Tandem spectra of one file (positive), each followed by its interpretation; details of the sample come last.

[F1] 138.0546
strong (>30%): 96.044 [C5H6NO+ (loss of C2H2O)] 138.055 [C7H8NO2+ precursor]
medium (5-30%): 69.034 [C4H5O+ (loss of C3H3NO)] 82.065 [C5H8N+ (loss of C2O2)] 97.028 [C5H5O2+ (loss of C2H3N)] 110.060 [C6H8NO+ (loss of CO)] 121.065
weak (<5%): 67.055 68.050 84.081 95.049 97.047
What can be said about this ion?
The ion is C7H8NO2+. May be an in-source fragment. (p = 1.00). Retention time: 14 s.

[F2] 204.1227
strong (>30%): 85.028 [C4H5O2+ acylcarnitine marker] 204.123 [C9H18NO4+ precursor]
medium (5-30%): 60.081 [C3H10N+ protonated trimethylamine] 145.049 [C6H9O4+ from *CC(CC(=O)O)OC(C)=O]
weak (<5%): 86.032 144.102 [C7H14NO2+ (loss of C2H4O2)]
What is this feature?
[M]+, C9H18NO4, CC(=O)OC(CC(=O)O)C[N+](C)(C)C, Acetylcarnitine [level 2] Isomers are not excluded. Retention time: 15 s.

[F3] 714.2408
strong (>30%): 167.031 [C6H8NaO4+] 226.105 [C9H17NNaO4+] 388.121 [C14H23NNaO10+] 568.184 [C20H35NNaO16+ (loss of C6H10O4)] 714.242 [C26H45NNaO20+ precursor]
medium (5-30%): 138.055 [C7H8NO2+] 203.052 [C6H12NaO6+] 208.058 [C8H11NNaO4+] 225.014 226.070 [C10H12NO5+] 365.105 [C12H22NaO11+] 370.111 389.124 406.131 [C14H25NNaO11+] 511.162 [C18H32NaO15+] 550.173 [C20H33NNaO15+ (loss of C6H12O5)]
weak (<5%): 185.042 534.175
Which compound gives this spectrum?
Likely formula C26H45NO20 ([M+Na]+, ion C26H45NNaO20+). (p = 0.97). Retention time: 18 s.
Candidates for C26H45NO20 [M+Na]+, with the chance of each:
beta-Galp-(1->4)-[alpha-Fucp-(1->3)]-GlcpNAc-(1->3)-Galp, CC(=O)NC1C(OC2C(O)C(O)OC(CO)C2O)OC(CO)C(OC2OC(CO)C(O)C(O)C2O)C1OC1OC(C)C(O)C(O)C1O 0.06
alpha-Fucp-(1->2)-Galp-(1->3)-GlcpNAc-(1->3)-Galp, CC(=O)NC1C(OC2C(O)C(O)OC(CO)C2O)OC(CO)C(O)C1OC1OC(CO)C(O)C(O)C1OC1OC(C)C(O)C(O)C1O 0.04
other 0.90

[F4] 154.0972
strong (>30%): 95.060 [C5H7N2+ from *CCc1c[nH]cn1] 131.019 154.097 [C7H12N3O+ precursor]
medium (5-30%): 100.024 102.022 110.035 112.087 [C5H10N3+ (loss of C2H2O)] 113.008 126.055 130.017 132.020 136.087 [C7H10N3+ (loss of H2O)] 149.029
weak (<5%): 82.014 96.063 103.024 108.081 118.035
Best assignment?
C7H11N3O, seen as [M+H]+. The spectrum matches N-Acetylhistamine, CC(=O)NCCc1c[nH]cn1 (MSI level 2). A positional isomer or stereoisomer could give the same spectrum. Retention time: 21 s.

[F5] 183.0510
strong (>30%): 183.051 [C6H7N4O3+ precursor]
medium (5-30%): 123.044 126.030 [C4H4N3O2+ (loss of C2H3NO)] 136.076 155.056 [C5H7N4O2+ (loss of CO)] 165.054
weak (<5%): 91.054 98.035 [C3H4N3O+ (loss of C3H3NO2)] 113.964 119.049 131.019 137.079 147.044 152.009 154.035 155.036 167.044 177.024
What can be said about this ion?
Likely formula C6H6N4O3 ([M+H]+, ion C6H7N4O3+). (p = 0.98). Retention time: 25 s.
Candidates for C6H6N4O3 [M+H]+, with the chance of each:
1-methyluric acid, Cn1c(=O)[nH]c2[nH]c(=O)[nH]c2c1=O 0.26
CN1C(=O)NC(=N)C(=NC=O)C1=O 0.04
other 0.70

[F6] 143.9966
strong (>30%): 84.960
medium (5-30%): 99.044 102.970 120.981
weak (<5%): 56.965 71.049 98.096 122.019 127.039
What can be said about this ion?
No confident match or formula. Retention time: 76 s.

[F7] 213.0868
strong (>30%): 109.076 [C6H9N2+ (loss of C3H4O4)] 123.055 [C6H7N2O+ (loss of C3H6O3)]
medium (5-30%): 56.965 81.045 [C4H5N2+ (loss of C5H8O4)] 95.060 [C5H7N2+ (loss of C4H6O4)] 141.066 [C6H9N2O2+ (loss of C3H4O2)] 151.087 [C8H11N2O+ (loss of CH2O3)] 161.958 167.045 [C7H7N2O3+ (loss of C2H6O)] 185.056 [C7H9N2O4+ (loss of C2H4)] 189.043 195.076 [C9H11N2O3+ (loss of H2O)] 198.048 203.022 207.054 213.087 [C9H13N2O4+ precursor]
weak (<5%): 150.020 185.012
Identity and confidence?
Likely formula C9H12N2O4 ([M+H]+, ion C9H13N2O4+). (p = 0.98). Retention time: 97 s.

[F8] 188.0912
strong (>30%): 70.065 [C4H8N+ (loss of C4H6O4)] 114.055 [C5H8NO2+ (loss of C3H6O2)] 142.086 [C7H12NO2+ (loss of CH2O2)]
medium (5-30%): 98.096 [C6H12N+ (loss of C2H2O4)]
weak (<5%): 143.090
Annotation?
Likely formula C8H13NO4 ([M+H]+, ion C8H14NO4+). (p = 0.98). Retention time: 143 s.

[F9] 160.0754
strong (>30%): 118.065 [C8H8N+ (loss of C2H2O)] 132.081 [C9H10N+ (loss of CO)]
medium (5-30%): 56.965 113.964 119.068 130.065 [C9H8N+ (loss of CH2O)] 131.073 131.974 160.076 [C10H10NO+ precursor]
weak (<5%): 72.081 72.937 100.075 114.091 114.128 117.057 139.051
What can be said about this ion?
The ion is C10H10NO+. May be an in-source fragment. (p = 1.00). Retention time: 162 s.

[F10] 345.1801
strong (>30%): 86.096 [C5H12N+] 89.060 133.086 239.118 [C15H15N2O+ (loss of C4H10O3)] 240.102 [C15H14NO2+ (loss of C4H11NO2)] 268.133 [C17H18NO2+ (loss of C2H7NO2)] 282.112 [C17H16NO3+ (loss of C2H9NO)]
medium (5-30%): 187.144 [C9H19N2O2+ (loss of C10H6O2)] 212.107 [C14H14NO+ (loss of C5H11NO3)] 224.107 [C15H14NO+ (loss of C4H11NO3)] 240.139 [C16H18NO+ (loss of C3H7NO3)] 269.136 281.129 [C17H17N2O2+ (loss of C2H8O2)] 299.139 [C17H19N2O3+ (loss of C2H6O)] 310.143 [C19H20NO3+ (loss of H2O + NH3)] 327.201 328.153 [C19H22NO4+ (loss of NH3)] 345.182 [C19H25N2O4+ precursor]
Identity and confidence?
The ion is C19H25N2O4+. (p = 0.98). Retention time: 165 s.

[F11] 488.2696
strong (>30%): 73.029 [C3H5O2+] 89.060 [C4H9O2+] 101.060 [C5H9O2+] 133.086 145.049 [C6H9O4+]
medium (5-30%): 87.044 [C4H7O2+] 99.044 [C5H7O2+] 145.086 [C7H13O3+] 177.112 [C8H17O4+] 189.076 [C8H13O5+] 233.102 [C10H17O6+] 415.254 [C18H39O10+ (loss of C2H3NO2)]
weak (<5%): 57.034 [C3H5O+] 131.070 205.107 [C9H17O5+] 277.128 371.228 [C16H35O9+ (loss of C4H7NO3)] 447.347
Annotation?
Likely formula C20H38O12 ([M+NH4]+, ion C20H42NO12+). (p = 0.97). Retention time: 174 s.
Candidates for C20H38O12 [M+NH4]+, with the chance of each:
O=C(O)CCC(=O)OCCOCCOCCOCCOCCOCCOCCOCCO (in silico) 0.19
other 0.81

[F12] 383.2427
strong (>30%): 87.044 [C4H7O2+] 89.060 101.060 [C5H9O2+] 135.117 [C10H15+] 147.117 [C11H15+] 251.179 [C19H23+ (loss of C2H12O6)] 263.127 269.189 [C19H25O+ (loss of C2H10O5)] 311.200 [C21H27O2+ (loss of H8O4)] 329.210 [C21H29O3+ (loss of 3 H2O)] 347.221 [C21H31O4+ (loss of 2 H2O)] 352.173 365.232 [C21H33O5+ (loss of H2O)]
medium (5-30%): 133.086 145.101 [C11H13+] 287.200 [C19H27O2+ (loss of C2H8O4)] 293.189 [C21H25O+ (loss of H10O5)] 351.194
What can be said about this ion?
Likely formula C21H34O6 ([M+H]+, ion C21H35O6+). (p = 0.97). Retention time: 190 s.

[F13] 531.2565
strong (>30%): 89.060 [C4H9O2+] 133.086 355.224 [C21H32NaO3+ (loss of C6H8O6)] 531.256 [C27H40NaO9+ precursor]
medium (5-30%): 59.050 [C3H7O+] 71.049 [C4H7O+] 73.029 [C3H5O2+] 73.065 [C4H9O+] 80.055 81.070 [C6H9+] 87.044 [C4H7O2+] 97.065 [C6H9O+] 101.060 [C5H9O2+] 102.067 103.039 [C4H7O3+] 131.070 [C6H11O3+] 177.112 [C8H17O4+] 447.347
Which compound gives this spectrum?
Likely formula C27H40O9 ([M+Na]+, ion C27H40NaO9+). (p = 0.91). Retention time: 248 s.
Candidates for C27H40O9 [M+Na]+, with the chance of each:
CC12CCC(O)CC1=CCC1C2CCC2(C)C(C(=O)COC3OC(C(=O)O)C(O)C(O)C3O)CCC12 0.39
CC(=O)C1(O)CCC2C3CCC4CC(OC5OC(C(=O)O)C(O)C(O)C5O)=CCC4(C)C3CCC21C 0.04
other 0.57

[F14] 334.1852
strong (>30%): 137.096 [C9H13O+ (loss of C6H15NO6)]
medium (5-30%): 83.049 [C5H7O+] 109.101 [C8H13+] 116.070 197.117 [C11H17O3+ (loss of C4H11NO4)] 219.174
weak (<5%): 67.054 81.034 93.070 95.049 95.085 138.099
Which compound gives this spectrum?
Likely formula C15H24O7 ([M+NH4]+, ion C15H28NO7+). (p = 0.98). Retention time: 258 s.
Candidates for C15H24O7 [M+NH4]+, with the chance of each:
(3,4-diacetyloxy-6-propan-2-yloxan-2-yl)methyl acetate, CC(=O)OCC1OC(C(C)C)CC(OC(C)=O)C1OC(C)=O 0.12
CC(=O)OC1OC(C(C)C)C(C)C(OC(C)=O)C1OC(C)=O 0.10
CC(=O)OC1C(C)OC(C(C)C)C(OC(C)=O)C1OC(C)=O 0.07
[(3R,4S,5S,6S)-4,5-diacetyloxy-6-butyloxan-3-yl] acetate, CCCCC1OCC(OC(C)=O)C(OC(C)=O)C1OC(C)=O 0.05
other 0.66

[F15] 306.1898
strong (>30%): 109.101 [C8H13+ (loss of C6H15NO6)] 133.101 151.112 [C10H15O+ (loss of C4H13NO5)] 169.122 [C10H17O2+ (loss of C4H11NO4)] 229.144 [C12H21O4+ (loss of C2H7NO2)]
medium (5-30%): 67.055 [C5H7+] 69.070 [C5H9+] 81.070 [C6H9+] 83.049 [C5H7O+] 91.054 [C7H7+] 93.070 [C7H9+] 95.085 [C7H11+] 99.044 [C5H7O2+] 105.070 [C8H9+] 107.085 [C8H11+ (loss of C6H17NO6)] 113.060 [C6H9O2+ (loss of C8H19NO4)] 123.117 [C9H15+ (loss of C5H13NO6)] 127.075 [C7H11O2+ (loss of C7H17NO4)]
Identity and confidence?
Likely formula C14H24O6 ([M+NH4]+, ion C14H28NO6+). (p = 0.98). Retention time: 261 s.

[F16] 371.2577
strong (>30%): 89.060 133.086 335.236 [C24H31O+ (loss of 2 H2O)] 353.247 [C24H33O2+ (loss of H2O)] 371.259 [C24H35O3+ precursor]
medium (5-30%): 81.070 93.070 [C7H9+] 95.085 [C7H11+] 145.101 [C11H13+] 157.101 [C12H13+] 159.117 [C12H15+] 197.132 [C15H17+ (loss of C9H18O3)] 199.148 [C15H19+ (loss of C9H16O3)] 211.148 [C16H19+ (loss of C8H16O3)] 227.143 [C16H19O+ (loss of C8H16O2)] 317.226 [C24H29+ (loss of 3 H2O)] 336.240 354.251
What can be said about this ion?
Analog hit: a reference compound | CC(CCC(=O)O)C1CCC2C3CC(=O)C4CC(O)CCC4(C)C3CCC12C | [M+H-H2O]+ | delta -2.0157 | -H2. That gives C24H35O3+. The scaffold is a hypothesis. Retention time: 275 s.

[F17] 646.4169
strong (>30%): 73.029 [C3H5O2+] 89.060 [C4H9O2+] 133.086 381.315 399.326
medium (5-30%): 80.054 81.070 [C6H9+] 87.044 [C4H7O2+] 95.086 [C7H11+] 102.067 109.101 [C8H13+] 141.018 [C6H5O4+] 145.101 [C11H13+] 159.116 [C12H15+] 177.112 [C8H17O4+] 363.304 382.319 417.336 [C27H45O3+]
Which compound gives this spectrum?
Likely formula C33H56O11 ([M+NH4]+, ion C33H60NO11+). (p = 0.93). Retention time: 280 s.

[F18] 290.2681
strong (>30%): 153.127 [C10H17O+ (loss of C6H19NO2)] 228.232 [C14H30NO+ (loss of C2H6O2)] 290.268 [C16H36NO3+ precursor]
medium (5-30%): 88.076 [C4H10NO+] 95.085 [C7H11+ (loss of C9H25NO3)] 102.091 [C5H12NO+ (loss of C11H24O2)]
weak (<5%): 57.070 [C4H9+] 69.070 [C5H9+] 70.065 [C4H8N+] 71.049 [C4H7O+] 81.070 [C6H9+] 83.049 [C5H7O+] 109.101 [C8H13+ (loss of C8H23NO3)] 135.117 [C10H15+ (loss of C6H21NO3)] 166.086 213.148 229.236 272.258 [C16H34NO2+ (loss of H2O)]
Annotation?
The ion is C16H36NO3+. (p = 0.99). Retention time: 288 s.

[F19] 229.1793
strong (>30%): 67.054 [C5H7+ (loss of C8H18O3)] 81.070 [C6H9+ (loss of C7H16O3)] 95.085 [C7H11+ (loss of C6H14O3)] 109.101 [C8H13+ (loss of C5H12O3)]
medium (5-30%): 55.055 [C4H7+ (loss of C9H18O3)] 56.965 69.070 [C5H9+ (loss of C8H16O3)] 71.049 [C4H7O+ (loss of C9H18O2)] 83.085 [C6H11+ (loss of C7H14O3)] 85.065 [C5H9O+ (loss of C8H16O2)] 99.080 [C6H11O+ (loss of C7H14O2)] 169.159 [C11H21O+ (loss of C2H4O2)]
weak (<5%): 57.070 [C4H9+ (loss of C9H16O3)] 93.070 [C7H9+ (loss of C6H16O3)] 113.096 [C7H13O+ (loss of C6H12O2)] 123.117 [C9H15+ (loss of C4H10O3)] 134.996 151.148 [C11H19+ (loss of C2H6O3)]
Annotation?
Likely formula C13H24O3 ([M+H]+, ion C13H25O3+). (p = 0.74). Retention time: 288 s.

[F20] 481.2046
strong (>30%): 81.070 [C6H9+] 159.117 [C12H15+] 383.331 401.342 421.183 [C20H30NaO8+ (loss of C2H4O2)] 481.204 [C22H34NaO10+ precursor]
medium (5-30%): 93.070 [C7H9+] 95.086 [C7H11+] 105.070 [C8H9+] 107.085 [C8H11+] 109.101 [C8H13+] 121.101 [C9H13+] 161.132 [C12H17+] 203.179 [C15H23+] 215.179 [C16H23+] 301.141 [C16H22NaO4+ (loss of C6H12O6)] 361.162 [C18H26NaO6+ (loss of C4H8O4)] 365.321
Annotation?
Likely formula C22H34O10 ([M+Na]+, ion C22H34NaO10+). (p = 0.96). Retention time: 293 s.

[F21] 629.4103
strong (>30%): 171.138 [C10H19O2+]
medium (5-30%): 81.070 [C6H9+] 87.044 [C4H7O2+] 89.060 [C4H9O2+] 95.086 [C7H11+] 133.086 399.326
weak (<5%): 57.070 [C4H9+] 59.050 67.055 109.101 131.070 147.117 161.132 172.141 177.111 241.180 [C14H25O3+] 400.328
Best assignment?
Likely formula C30H60O13 ([M+H]+, ion C30H61O13+). (p = 0.91). Retention time: 316 s.
Candidates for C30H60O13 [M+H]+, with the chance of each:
CCCCCCCC(=O)OCCOCCOCCOCCOCCOCCOCCOCCOCCOCCOCCO 0.44
CCCCC(CC)C(=O)OCCOCCOCCOCCOCCOCCOCCOCCOCCOCCOCCO 0.12
other 0.44

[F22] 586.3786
strong (>30%): 171.138 [C10H19O2+]
medium (5-30%): 57.070 [C4H9+] 73.029 [C3H5O2+] 87.044 [C4H7O2+] 89.060 [C4H9O2+] 133.086 469.168
weak (<5%): 71.086 81.070 91.054 117.054 119.085 143.034 145.049 172.142 198.157 409.145 470.172
Annotation?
Likely formula C27H52O12 ([M+NH4]+, ion C27H56NO12+). (p = 0.98). Retention time: 342 s.
Candidates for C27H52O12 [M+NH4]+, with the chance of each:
CCCCCCCC(=O)OCCOCCOCCOCCOCCOCCOCCOCCOCCC(=O)O 0.48
CCCCC(CC)C(=O)OCCOCCOCCOCCOCCOCCOCCOCCOCCC(=O)O 0.18
CCCCCCCC(=O)OCCOCCOCCOCCOCCOCCOCCOCCOCC(=O)OC 0.04
other 0.30

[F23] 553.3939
strong (>30%): 227.201 [C14H27O2+]
medium (5-30%): 89.060 [C4H9O2+] 133.086 228.204
weak (<5%): 57.070
Which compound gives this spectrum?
The ion is C28H57O10+. (p = 0.99). Retention time: 396 s.

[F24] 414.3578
strong (>30%): 86.096 [C5H12N+] 132.102 [C6H14NO2+]
medium (5-30%): 67.055 [C5H7+] 69.070 [C5H9+] 81.070 [C6H9+] 89.060 93.070 [C7H9+] 95.085 [C7H11+] 98.975 109.101 [C8H13+] 116.986 121.065 [C8H9O+] 121.101 [C9H13+] 133.086 134.996 177.007 350.342 [C23H44NO+ (loss of CH2O2 + H2O)] 396.347 [C24H46NO3+ (loss of H2O)]
Best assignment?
The ion is C24H48NO4+. (p = 1.00). Retention time: 416 s.

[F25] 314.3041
strong (>30%): 284.294 [C18H38NO+ (loss of CH2O)] 314.305 [C19H40NO2+ precursor]
medium (5-30%): 56.050 [C3H6N+] 57.070 [C4H9+] 60.045 [C2H6NO+] 71.086 [C5H11+] 81.070 [C6H9+] 83.086 [C6H11+] 95.085 [C7H11+] 268.300 [C18H38N+ (loss of CH2O2)] 296.294 [C19H38NO+ (loss of H2O)]
weak (<5%): 67.055 [C5H7+] 69.070 [C5H9+] 85.101 [C6H13+] 86.060 [C4H8NO+] 97.101 [C7H13+] 109.101 [C8H13+] 278.283 [C19H36N+ (loss of 2 H2O)]
What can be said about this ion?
The ion is C19H40NO2+. (p = 1.00). Retention time: 435 s.
Candidates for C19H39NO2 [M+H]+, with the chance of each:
2-amino-1-hydroxynonadecan-3-one, CCCCCCCCCCCCCCCCC(=O)C(N)CO 0.10
other 0.90

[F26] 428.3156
strong (>30%): 120.081 [C8H10N+] 166.086 [C9H12NO2+]
medium (5-30%): 81.070 [C6H9+] 85.028 [C4H5O2+] 95.085 [C7H11+] 309.278 [C20H37O2+ (loss of C7H5NO)]
weak (<5%): 67.054 69.070 83.086 97.101 109.101 121.084 123.117 131.049 149.060
What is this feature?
Likely formula C27H41NO3 ([M+H]+, ion C27H42NO3+). Class: Carboxylic acids and derivatives. (p = 0.95). Retention time: 461 s.

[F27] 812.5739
strong (>30%): 199.133 [C11H19O3+] 227.201 [C14H27O2+]
medium (5-30%): 67.055 [C5H7+] 89.060 [C4H9O2+] 109.101 [C8H13+] 228.204
weak (<5%): 57.070 71.086 73.029 [C3H5O2+] 81.070 87.044 95.085 133.086 200.136
Best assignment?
Likely formula C41H78O14 ([M+NH4]+, ion C41H82NO14+). (p = 0.93). Retention time: 465 s.

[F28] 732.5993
strong (>30%): 284.294 [C18H38NO+] 552.534 [C35H70NO3+ (loss of C6H12O6)] 570.547 [C35H72NO4+ (loss of C6H10O5)]
medium (5-30%): 59.050 [C3H7O+] 60.045 [C2H6NO+] 67.054 [C5H7+] 69.070 [C5H9+] 81.070 [C6H9+] 83.086 [C6H11+] 95.085 [C7H11+] 97.101 [C7H13+] 117.091 [C6H13O2+] 207.945 266.284 [C18H36N+] 268.264 [C17H34NO+] 381.318 534.522 [C35H68NO2+ (loss of C6H14O7)] 553.536
Identity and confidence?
Lipid HexCer 35:0;O3 (C41H81NO9, [M+H]+); chains and positions are not fixed. (p = 0.94). Retention time: 555 s.

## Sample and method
Organism: Homo sapiens
Instrument: Q Exactive
Study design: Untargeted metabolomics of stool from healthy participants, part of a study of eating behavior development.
Method: C18 RP-UHPLC, Q Exactive, positive mode
Material: stool
Clinical group: healthy
Extract: ethanol-water (9:1)
Dataset: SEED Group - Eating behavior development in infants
